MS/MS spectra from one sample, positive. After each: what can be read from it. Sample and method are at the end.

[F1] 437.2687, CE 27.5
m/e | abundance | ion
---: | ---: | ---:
67.0551 | 491 | C5H7+
81.0706 | 647 | C6H9+
91.0548 | 382 | C7H7+
93.0705 | 712 | C7H9+
95.0861 | 1000 | C7H11+
105.0703 | 700 | C8H9+
107.0859 | 552 | C8H11+
109.1015 | 459 | C8H13+
119.0858 | 615 | C9H11+
121.1015 | 409 | C9H13+
133.1013 | 586 | C10H13+
145.1012 | 493 | C11H13+
157.1012 | 420 | C12H13+
159.1169 | 617 | C12H15+
161.1327 | 389 | C12H17+
203.1796 | 387 | C15H23+
391.2646 | 384 | C27H35O2+ loss of CH2O2
419.2540 | 668 | 
Which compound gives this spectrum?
Composition C28H37O4+; not identified further. Estimated probability 0.98.

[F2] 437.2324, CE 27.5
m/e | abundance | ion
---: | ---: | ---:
69.0343 | 104 | C4H5O+
81.0706 | 218 | C6H9+
91.0548 | 82 | C7H7+
105.0703 | 88 | C8H9+
109.0652 | 530 | C7H9O+
117.0702 | 79 | C9H9+
131.0857 | 74 | C10H11+
137.0598 | 239 | C8H9O2+
139.0755 | 86 | C8H11O2+
143.0856 | 120 | C11H11+
145.1012 | 127 | C11H13+
155.0855 | 579 | C12H11+
157.1013 | 81 | C12H13+
173.0962 | 481 | C12H13O+
249.1111 | 90 | 
395.1838 | 75 | 
419.2234 | 164 | C27H31O4+ loss of H2O
437.2327 | 1000 | C27H33O5+ precursor
Identity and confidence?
Best ion formula, uncertain: C27H33O5+. Estimated probability 0.79.

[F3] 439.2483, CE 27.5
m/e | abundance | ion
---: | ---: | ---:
67.0551 | 840 | C5H7+
81.0706 | 417 | C6H9+
91.0549 | 451 | C7H7+
93.0704 | 509 | C7H9+
95.0861 | 809 | C7H11+
105.0703 | 636 | C8H9+
107.0859 | 391 | C8H11+
109.1016 | 576 | C8H13+
119.0858 | 541 | C9H11+
131.0856 | 383 | C10H11+
145.1013 | 382 | C11H13+
157.1014 | 583 | C12H13+
159.1171 | 375 | C12H15+
209.0965 | 377 | C15H13O+
263.1429 | 393 | C19H19O+
403.2266 | 990 | C27H31O3+ loss of 2 H2O
421.2368 | 1000 | C27H33O4+ loss of H2O
439.2525 | 404 | C27H35O5+ precursor
Identity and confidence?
Composition C27H35O5+; not identified further. Estimated probability 1.00.

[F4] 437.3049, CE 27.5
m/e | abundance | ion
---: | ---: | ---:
93.0704 | 503 | C7H9+
95.0861 | 819 | C7H11+
105.0703 | 579 | C8H9+
107.0859 | 424 | C8H11+
119.0858 | 540 | C9H11+
137.0961 | 1000 | C9H13O+
145.1012 | 494 | C11H13+
157.1013 | 479 | C12H13+
159.1170 | 481 | C12H15+
169.1013 | 422 | C13H13+
171.1169 | 394 | C13H15+
173.1325 | 423 | C13H17+
183.1168 | 497 | C14H15+
195.1168 | 474 | C15H15+
197.1326 | 406 | C15H17+
237.1636 | 417 | C18H21+
419.2972 | 553 | 
437.3082 | 745 | C29H41O3+ precursor
Annotation?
Composition C29H41O3+; not identified further. Estimated probability 1.00.

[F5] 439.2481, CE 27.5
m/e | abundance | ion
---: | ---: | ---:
67.0551 | 823 | C5H7+
81.0706 | 546 | C6H9+
83.0499 | 570 | C5H7O+
91.0548 | 564 | C7H7+
93.0703 | 546 | C7H9+
95.0862 | 795 | C7H11+
105.0706 | 699 | C8H9+
107.0859 | 531 | C8H11+
109.1016 | 1000 | C8H13+
119.0859 | 931 | C9H11+
131.0854 | 392 | C10H11+
133.1013 | 429 | C10H13+
137.0960 | 756 | C9H13O+
145.1016 | 343 | C11H13+
157.1013 | 486 | C12H13+
403.2238 | 886 | 
421.2292 | 877 | 
421.2792 | 356 | 
Identity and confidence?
Composition C27H35O5+; not identified further. Estimated probability 1.00.

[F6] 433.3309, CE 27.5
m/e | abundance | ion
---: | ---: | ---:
125.0600 | 114 | C7H9O2+
141.0547 | 119 | C7H9O3+
153.0546 | 1000 | C8H9O3+
433.3304 | 389 | C27H45O4+ precursor
What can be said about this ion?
Composition C27H45O4+; not identified further. Estimated probability 0.97.

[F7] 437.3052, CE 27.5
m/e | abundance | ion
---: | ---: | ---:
67.0551 | 157 | C5H7+
81.0705 | 163 | C6H9+
93.0705 | 193 | C7H9+
95.0861 | 315 | C7H11+
105.0703 | 219 | C8H9+
107.0859 | 206 | C8H11+
109.1015 | 146 | C8H13+
119.0858 | 206 | C9H11+
121.1013 | 170 | C9H13+
131.0857 | 157 | C10H11+
133.1013 | 143 | C10H13+
143.0855 | 169 | C11H11+
145.1012 | 204 | C11H13+
157.1013 | 197 | C12H13+
159.1169 | 201 | C12H15+
183.1167 | 145 | C14H15+
419.2958 | 416 | C29H39O2+ loss of H2O
437.3055 | 1000 | C29H41O3+ precursor
What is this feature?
Composition C29H41O3+; not identified further. Estimated probability 1.00.

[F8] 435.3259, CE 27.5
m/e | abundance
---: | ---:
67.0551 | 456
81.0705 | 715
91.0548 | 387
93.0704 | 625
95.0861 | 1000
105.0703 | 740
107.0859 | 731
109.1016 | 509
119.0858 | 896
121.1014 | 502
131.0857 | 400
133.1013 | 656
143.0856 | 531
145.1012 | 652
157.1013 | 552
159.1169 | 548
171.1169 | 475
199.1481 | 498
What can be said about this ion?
No confident match or formula.

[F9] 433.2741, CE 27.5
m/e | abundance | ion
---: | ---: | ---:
83.0499 | 211 | C5H7O+
93.0705 | 158 | C7H9+
95.0861 | 239 | C7H11+
105.0703 | 153 | C8H9+
143.0855 | 154 | C11H11+
171.1170 | 293 | C13H15+
193.1013 | 122 | C15H13+
195.1168 | 126 | C15H15+
207.1171 | 135 | C16H15+
219.1172 | 146 | C17H15+
233.1326 | 157 | C18H17+
247.1482 | 134 | C19H19+
249.1639 | 141 | C19H21+
261.1639 | 145 | C20H21+
275.1814 | 237 | 
276.1866 | 120 | 
415.2636 | 1000 | C29H35O2+ loss of H2O
433.2762 | 389 | C29H37O3+ precursor
Best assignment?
Best ion formula, uncertain: C29H37O3+. Estimated probability 0.79.

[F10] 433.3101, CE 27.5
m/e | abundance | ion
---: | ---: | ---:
81.0706 | 337 | C6H9+
93.0704 | 326 | C7H9+
95.0861 | 435 | C7H11+
105.0703 | 399 | C8H9+
107.0860 | 439 | C8H11+
119.0858 | 480 | C9H11+
145.1012 | 499 | C11H13+
155.0855 | 435 | C12H11+
157.1013 | 412 | C12H13+
159.1170 | 488 | C12H15+
171.1168 | 294 | C13H15+
211.1481 | 350 | C16H19+
223.1478 | 341 | C17H19+
265.1951 | 354 | C20H25+
279.1744 | 375 | C20H23O+
415.2610 | 315 | 
415.3009 | 296 | C30H39O+ loss of H2O
433.3156 | 1000 | C30H41O2+ precursor
Identity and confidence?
Composition C30H41O2+; not identified further. Estimated probability 0.99.

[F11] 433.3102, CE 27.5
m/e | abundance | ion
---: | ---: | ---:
67.0551 | 514 | C5H7+
81.0706 | 575 | C6H9+
91.0548 | 486 | C7H7+
93.0704 | 615 | C7H9+
95.0861 | 1000 | C7H11+
105.0703 | 731 | C8H9+
107.0859 | 711 | C8H11+
119.0858 | 710 | C9H11+
131.0856 | 527 | C10H11+
143.0857 | 535 | C11H11+
145.1012 | 681 | C11H13+
157.1013 | 724 | C12H13+
159.1168 | 635 | C12H15+
171.1168 | 469 | C13H15+
187.1118 | 580 | C13H15O+
201.1275 | 651 | C14H17O+
293.1898 | 460 | C21H25O+
433.3132 | 996 | C30H41O2+ precursor
What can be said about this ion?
Composition C30H41O2+; not identified further. Estimated probability 0.99.

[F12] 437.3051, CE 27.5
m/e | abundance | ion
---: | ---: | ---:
93.0704 | 122 | C7H9+
95.0861 | 218 | C7H11+
105.0704 | 137 | C8H9+
107.0860 | 144 | C8H11+
119.0858 | 138 | C9H11+
121.1014 | 143 | C9H13+
125.0963 | 107 | C8H13O+
131.0859 | 119 | C10H11+
143.0856 | 124 | C11H11+
145.1012 | 119 | C11H13+
157.1013 | 168 | C12H13+
159.1169 | 146 | C12H15+
171.1169 | 116 | C13H15+
183.1169 | 108 | C14H15+
185.1326 | 105 | C14H17+
279.2104 | 103 | C21H27+
419.2949 | 384 | C29H39O2+ loss of H2O
437.3054 | 1000 | C29H41O3+ precursor
What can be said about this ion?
Composition C29H41O3+; not identified further. Likely class: Steroids and steroid derivatives. Estimated probability 1.00.

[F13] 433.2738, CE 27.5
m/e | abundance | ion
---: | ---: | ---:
93.0705 | 48 | C7H9+
95.0861 | 82 | C7H11+
105.0703 | 52 | C8H9+
119.0859 | 52 | C9H11+
145.1013 | 56 | C11H13+
155.0854 | 52 | C12H11+
157.1014 | 41 | C12H13+
169.1013 | 66 | C13H13+
195.1171 | 42 | C15H15+
207.1169 | 60 | C16H15+
209.1324 | 48 | C16H17+
221.1325 | 77 | C17H17+
237.1276 | 41 | C17H17O+
239.1431 | 61 | C17H19O+
279.1743 | 50 | C20H23O+
293.1902 | 66 | C21H25O+
415.2634 | 86 | C29H35O2+ loss of H2O
433.2740 | 1000 | C29H37O3+ precursor
Identity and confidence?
Composition C29H37O3+; not identified further. Estimated probability 0.95.

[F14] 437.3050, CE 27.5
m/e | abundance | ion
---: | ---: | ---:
81.0705 | 440 | C6H9+
93.0704 | 595 | C7H9+
95.0861 | 813 | C7H11+
105.0703 | 567 | C8H9+
107.0860 | 538 | C8H11+
119.0858 | 529 | C9H11+
145.1011 | 606 | C11H13+
157.1011 | 572 | C12H13+
159.1171 | 433 | C12H15+
169.1014 | 473 | C13H13+
171.1170 | 471 | C13H15+
183.1168 | 582 | C14H15+
197.1324 | 401 | C15H17+
209.1322 | 422 | C16H17+
237.1636 | 436 | C18H21+
297.1848 | 463 | C20H25O2+
419.2999 | 731 | 
437.3064 | 1000 | C29H41O3+ precursor
What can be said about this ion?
Composition C29H41O3+; not identified further. Likely class: Steroids and steroid derivatives. Estimated probability 1.00.

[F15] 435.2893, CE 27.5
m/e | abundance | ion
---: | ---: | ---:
67.0551 | 168 | C5H7+
81.0706 | 142 | C6H9+
93.0703 | 181 | C7H9+
95.0861 | 275 | C7H11+
105.0703 | 164 | C8H9+
107.0859 | 147 | C8H11+
119.0858 | 123 | C9H11+
145.1012 | 132 | C11H13+
155.0855 | 121 | C12H11+
157.1013 | 146 | C12H13+
159.1168 | 120 | C12H15+
169.1011 | 171 | C13H13+
197.0964 | 132 | C14H13O+
197.1324 | 160 | C15H17+
239.1429 | 237 | C17H19O+
295.2050 | 147 | 
417.2785 | 306 | C29H37O2+ loss of H2O
435.2903 | 1000 | C29H39O3+ precursor
Annotation?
Composition C29H39O3+; not identified further. Estimated probability 0.99.

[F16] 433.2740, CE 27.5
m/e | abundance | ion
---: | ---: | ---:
105.0703 | 161 | C8H9+
119.0859 | 166 | C9H11+
131.0856 | 125 | C10H11+
142.0779 | 112 | C11H10+•
143.0858 | 151 | C11H11+
145.1012 | 113 | C11H13+
155.0856 | 133 | C12H11+
157.1013 | 373 | C12H13+
169.1018 | 122 | C13H13+
171.1169 | 120 | C13H15+
175.1119 | 152 | C12H15O+
185.0965 | 123 | C13H13O+
203.1067 | 397 | C13H15O2+
211.1482 | 154 | C16H19+
213.1641 | 452 | C16H21+
221.1166 | 288 | 
415.2625 | 247 | 
433.2726 | 1000 | C29H37O3+ precursor
What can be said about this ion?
Best ion formula, uncertain: C29H37O3+. Estimated probability 0.84.

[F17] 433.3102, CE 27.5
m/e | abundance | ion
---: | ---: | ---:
67.0551 | 514 | C5H7+
81.0706 | 575 | C6H9+
91.0548 | 486 | C7H7+
93.0704 | 615 | C7H9+
95.0861 | 1000 | C7H11+
105.0703 | 731 | C8H9+
107.0859 | 711 | C8H11+
119.0858 | 710 | C9H11+
131.0856 | 527 | C10H11+
143.0857 | 535 | C11H11+
145.1012 | 681 | C11H13+
157.1013 | 724 | C12H13+
159.1168 | 635 | C12H15+
171.1168 | 469 | C13H15+
187.1118 | 580 | C13H15O+
201.1275 | 651 | C14H17O+
293.1898 | 460 | C21H25O+
433.3132 | 996 | C30H41O2+ precursor
Identity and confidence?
Composition C30H41O2+; not identified further. Estimated probability 0.99.

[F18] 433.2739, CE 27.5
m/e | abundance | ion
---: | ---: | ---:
67.0550 | 166 | C5H7+
69.0705 | 119 | C5H9+
83.0497 | 158 | C5H7O+
93.0705 | 215 | C7H9+
95.0861 | 274 | C7H11+
105.0701 | 117 | C8H9+
107.0858 | 128 | C8H11+
119.0855 | 212 | C9H11+
133.1012 | 131 | C10H13+
143.0858 | 147 | C11H11+
156.0937 | 160 | C12H12+•
169.1011 | 120 | C13H13+
171.1167 | 376 | C13H15+
189.1274 | 154 | C13H17O+
313.2722 | 117 | 
415.2632 | 1000 | C29H35O2+ loss of H2O
416.2664 | 120 | 
433.2800 | 406 | 
Identity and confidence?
Best ion formula, uncertain: C29H37O3+. Estimated probability 0.79.

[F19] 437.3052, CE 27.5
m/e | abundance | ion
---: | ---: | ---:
67.0551 | 157 | C5H7+
81.0705 | 163 | C6H9+
93.0705 | 193 | C7H9+
95.0861 | 315 | C7H11+
105.0703 | 219 | C8H9+
107.0859 | 206 | C8H11+
109.1015 | 146 | C8H13+
119.0858 | 206 | C9H11+
121.1013 | 170 | C9H13+
131.0857 | 157 | C10H11+
133.1013 | 143 | C10H13+
143.0855 | 169 | C11H11+
145.1012 | 204 | C11H13+
157.1013 | 197 | C12H13+
159.1169 | 201 | C12H15+
183.1167 | 145 | C14H15+
419.2958 | 416 | C29H39O2+ loss of H2O
437.3055 | 1000 | C29H41O3+ precursor
Annotation?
Composition C29H41O3+; not identified further. Likely class: Steroids and steroid derivatives. Estimated probability 1.00.

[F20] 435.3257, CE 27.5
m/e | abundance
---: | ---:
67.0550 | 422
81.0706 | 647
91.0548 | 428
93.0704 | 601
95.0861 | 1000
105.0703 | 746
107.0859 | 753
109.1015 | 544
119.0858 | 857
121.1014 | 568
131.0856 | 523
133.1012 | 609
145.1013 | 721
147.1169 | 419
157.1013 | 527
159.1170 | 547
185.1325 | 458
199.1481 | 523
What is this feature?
Not annotated.

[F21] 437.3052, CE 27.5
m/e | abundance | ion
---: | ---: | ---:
93.0705 | 152 | C7H9+
95.0861 | 222 | C7H11+
105.0703 | 153 | C8H9+
107.0859 | 151 | C8H11+
119.0858 | 173 | C9H11+
121.1014 | 140 | C9H13+
133.1013 | 122 | C10H13+
143.0856 | 146 | C11H11+
145.1011 | 160 | C11H13+
157.1013 | 173 | C12H13+
159.1169 | 159 | C12H15+
169.1012 | 118 | C13H13+
171.1169 | 163 | C13H15+
183.1168 | 116 | C14H15+
185.1326 | 111 | C14H17+
279.2103 | 125 | C21H27+
419.2959 | 364 | C29H39O2+ loss of H2O
437.3058 | 1000 | C29H41O3+ precursor
Best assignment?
Composition C29H41O3+; not identified further. Estimated probability 1.00.

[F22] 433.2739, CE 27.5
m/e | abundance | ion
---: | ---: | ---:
91.0547 | 143 | C7H7+
93.0704 | 172 | C7H9+
95.0861 | 269 | C7H11+
105.0703 | 204 | C8H9+
107.0860 | 186 | C8H11+
119.0858 | 198 | C9H11+
143.0857 | 173 | C11H11+
145.1013 | 192 | C11H13+
155.0857 | 146 | C12H11+
157.1013 | 190 | C12H13+
169.1012 | 170 | C13H13+
171.1171 | 197 | C13H15+
187.1117 | 147 | C13H15O+
211.1481 | 166 | C16H19+
223.1482 | 322 | C17H19+
241.1588 | 228 | C17H21O+
415.2634 | 612 | C29H35O2+ loss of H2O
433.2743 | 1000 | C29H37O3+ precursor
Identity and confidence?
Best ion formula, uncertain: C29H37O3+. Estimated probability 0.79.

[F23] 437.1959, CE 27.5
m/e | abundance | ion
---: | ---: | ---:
67.0550 | 91 | C5H7+
79.0549 | 75 | C6H7+
81.0705 | 200 | C6H9+
91.0547 | 76 | C7H7+
95.0860 | 293 | C7H11+
105.0702 | 78 | C8H9+
109.0652 | 114 | C7H9O+
123.0806 | 120 | C8H11O+
137.0597 | 211 | C8H9O2+
145.0647 | 89 | C10H9O+
155.0855 | 219 | C12H11+
173.0961 | 287 | C12H13O+
235.1115 | 103 | C17H15O+
263.1067 | 90 | C18H15O2+
391.1899 | 99 | C25H27O4+ loss of CH2O2
401.1736 | 75 | 
419.1848 | 219 | C26H27O5+ loss of H2O
437.1962 | 1000 | C26H29O6+ precursor
Best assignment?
Best ion formula, uncertain: C26H29O6+. Estimated probability 0.90.

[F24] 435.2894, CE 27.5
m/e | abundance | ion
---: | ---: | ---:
81.0707 | 105 | C6H9+
93.0704 | 117 | C7H9+
95.0861 | 162 | C7H11+
105.0703 | 141 | C8H9+
107.0860 | 107 | C8H11+
119.0860 | 114 | C9H11+
143.0858 | 98 | C11H11+
145.1013 | 117 | C11H13+
153.0547 | 157 | C8H9O3+
155.0855 | 92 | C12H11+
157.1014 | 108 | C12H13+
159.1169 | 108 | C12H15+
169.1016 | 104 | C13H13+
197.1320 | 88 | C15H17+
223.1480 | 91 | C17H19+
295.2058 | 104 | C21H27O+
417.2787 | 262 | C29H37O2+ loss of H2O
435.2891 | 1000 | C29H39O3+ precursor
Best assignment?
Composition C29H39O3+; not identified further. Estimated probability 0.99.

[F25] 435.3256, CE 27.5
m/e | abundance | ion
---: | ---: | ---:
67.0551 | 297 | C5H7+
81.0706 | 412 | C6H9+
93.0705 | 359 | C7H9+
95.0861 | 544 | C7H11+
105.0703 | 444 | C8H9+
107.0859 | 480 | C8H11+
109.1015 | 310 | C8H13+
119.0858 | 462 | C9H11+
131.0857 | 249 | C10H11+
133.1013 | 293 | C10H13+
143.0856 | 326 | C11H11+
145.1013 | 360 | C11H13+
157.1013 | 340 | C12H13+
159.1170 | 293 | C12H15+
171.1168 | 260 | C13H15+
199.1482 | 258 | C15H19+
296.2135 | 291 | C21H28O+•
435.3263 | 1000 | C30H43O2+ precursor
What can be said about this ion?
Composition C30H43O2+; not identified further. Likely class: Prenol lipids. Estimated probability 1.00.

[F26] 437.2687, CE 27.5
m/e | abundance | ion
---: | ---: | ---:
81.0705 | 171 | C6H9+
93.0704 | 234 | C7H9+
95.0861 | 351 | C7H11+
105.0703 | 203 | C8H9+
119.0858 | 173 | C9H11+
143.0856 | 170 | C11H11+
145.1012 | 168 | C11H13+
157.1012 | 272 | C12H13+
169.1013 | 169 | C13H13+
183.1167 | 174 | C14H15+
195.1171 | 207 | C15H15+
209.1324 | 168 | C16H17+
297.1847 | 346 | C20H25O2+
323.2002 | 192 | C22H27O2+
391.2645 | 295 | C27H35O2+ loss of CH2O2
401.2475 | 220 | C28H33O2+ loss of 2 H2O
419.2577 | 1000 | C28H35O3+ loss of H2O
437.2667 | 496 | C28H37O4+ precursor
What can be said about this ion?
Composition C28H37O4+; not identified further. Estimated probability 0.98.

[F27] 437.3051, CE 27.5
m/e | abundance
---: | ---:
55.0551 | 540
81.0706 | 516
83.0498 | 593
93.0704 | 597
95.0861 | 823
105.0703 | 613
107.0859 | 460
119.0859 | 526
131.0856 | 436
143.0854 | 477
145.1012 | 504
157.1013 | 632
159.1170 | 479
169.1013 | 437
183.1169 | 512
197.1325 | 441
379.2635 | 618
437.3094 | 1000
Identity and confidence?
Unknown.

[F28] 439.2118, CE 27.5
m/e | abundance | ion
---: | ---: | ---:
59.0500 | 36 | C3H7O+
211.0753 | 34 | C14H11O2+
223.0755 | 43 | C15H11O2+
225.0909 | 51 | C15H13O2+
227.0703 | 37 | C14H11O3+
239.0702 | 44 | C15H11O3+
253.0859 | 215 | C16H13O3+
281.0809 | 38 | C17H13O4+
281.1173 | 34 | C18H17O3+
294.1248 | 42 | C19H18O3+•
296.1403 | 38 | C19H20O3+•
308.1400 | 58 | 
309.1477 | 149 | 
323.1638 | 182 | C21H23O3+
336.1353 | 39 | C21H20O4+•
337.1432 | 279 | C21H21O4+
351.1589 | 172 | C22H23O4+ loss of C4H8O2
439.2114 | 1000 | C26H31O6+ precursor
Which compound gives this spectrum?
Composition C26H31O6+; not identified further. Estimated probability 0.91.

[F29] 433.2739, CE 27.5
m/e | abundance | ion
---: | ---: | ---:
93.0704 | 78 | C7H9+
95.0860 | 117 | C7H11+
105.0702 | 89 | C8H9+
119.0857 | 111 | C9H11+
143.0855 | 65 | C11H11+
155.0856 | 102 | C12H11+
157.1011 | 70 | C12H13+
169.1015 | 64 | C13H13+
209.1325 | 63 | C16H17+
211.1481 | 67 | C16H19+
213.1274 | 99 | C15H17O+
223.1479 | 90 | C17H19+
239.1432 | 75 | C17H19O+
265.1956 | 83 | C20H25+
279.1744 | 83 | C20H23O+
293.1895 | 100 | 
415.2636 | 183 | C29H35O2+ loss of H2O
433.2741 | 1000 | C29H37O3+ precursor
Which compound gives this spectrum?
Best ion formula, uncertain: C29H37O3+. Estimated probability 0.79.

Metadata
Source given for the study: Schisandra chinensis
Acquired on: Q Exactive
Title: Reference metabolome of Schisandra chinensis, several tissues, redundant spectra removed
